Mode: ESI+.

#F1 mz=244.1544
227.1275:586[C12H19O4+] 191.1063:192[C12H15O2+] 185.1169:215[C10H17O3+] 181.1219:244[C11H17O2+] 173.0959:197[C12H13O+] 167.1063:107[C10H15O2+] 163.1117:774[C11H15O+] 149.0962:127[C10H13O+] 145.1011:296[C11H13+] 139.1117:695[C9H15O+] 135.1168:383[C10H15+] 125.0594:90[C7H9O2+] 121.1010:999[C9H13+] 119.0855:139[C9H11+] 111.1165:119[C8H15+] 107.0487:92[C7H7O+] 81.0696:130[C6H9+] 79.0540:94[C6H7+]
Identity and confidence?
The ion is C12H22NO4+. RT = 237 s

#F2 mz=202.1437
185.1175:77[C10H17O3+] 167.1063:213[C10H15O2+] 149.0962:508[C10H13O+] 142.1592:83 139.1117:999[C9H15O+] 131.0857:133[C10H11+] 125.0960:346[C8H13O+] 121.1011:474[C9H13+] 114.0384:48 107.0855:257[C8H11+] 97.1011:50[C7H13+] 95.0854:89[C7H11+] 93.0697:256[C7H9+] 85.0282:51[C4H5O2+] 81.0698:163[C6H9+] 79.0542:92[C6H7+] 71.0489:195[C4H7O+] 66.9565:51
What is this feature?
Likely formula C10H16O3 ([M+NH4]+, ion C10H20NO3+). RT = 209 s

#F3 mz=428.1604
428.1596:162[precursor] 410.1498:40[C25H20N3O3+] 369.1469:105 327.0994:35 318.0866:524[C18H12N3O3+] 313.0840:201[C19H11N3O2+•] 300.0762:179[C18H10N3O2+] 283.0742:57[C20H11O2+] 277.0601:145[C16H9N2O3+] 276.0764:34 260.0576:999 259.0609:64 259.0496:249 242.0468:161 241.0394:75 215.0599:54 185.0131:33 90.9473:41
What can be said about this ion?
Formula only (level 4): C25H21N3O4, [M+H]+. RT = 227 s

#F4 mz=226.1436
226.1442:42[precursor] 220.9065:26 210.9225:31 209.1167:70[C12H17O3+] 181.1222:169[C11H17O2+] 163.1117:999[C11H15O+] 145.1011:193[C11H13+] 139.0754:27 135.1167:476[C10H15+] 121.1010:100[C9H13+] 119.0856:57[C9H11+] 107.0854:83[C8H11+] 107.0489:50[C7H7O+] 95.0853:139[C7H11+] 93.0696:72[C7H9+] 83.0854:40 81.0696:46[C6H9+] 79.0541:27
Identity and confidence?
The ion is C12H20NO3+. RT = 278 s

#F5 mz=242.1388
225.1119:261[C12H17O4+] 207.1010:158[C12H15O3+] 198.9082:101 189.0911:514[C12H13O2+] 179.1068:466[C11H15O2+] 171.0806:215[C12H11O+] 161.0961:999[C11H13O+] 151.1118:459[C10H15O+] 147.0806:101[C10H11O+] 143.0856:115[C11H11+] 133.1012:730[C10H13+] 119.0856:127[C9H11+] 109.0281:318[C6H5O2+] 107.0853:114[C8H11+] 107.0490:121[C7H7O+] 99.0073:265[C4H3O3+] 93.0697:205[C7H9+] 83.0853:161[C6H11+]
Best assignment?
The ion is C12H20NO4+. RT = 268 s

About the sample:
Organism or sample type: Cyanobacteria
Acquired on: LTQ Orbitrap Elite
Preparation in this study: LTQ Orbitrap Elite, high-resolution Orbitrap readout; targeted and DDA MS2 and MS3 with HCD and CID fragmentation.
Study design: High-resolution MS2 and MS3 fragmentation experiments on the cyanobacterial natural product toronamide, acquired in targeted and data-dependent modes with HCD and CID. The runs compare acquisition methods rather than biological conditions.
Sample metadata: method: MS2 CID and HCD; material: toronamide; run type: standard
Dataset: Toronamide high-resolution MS2 and MS3
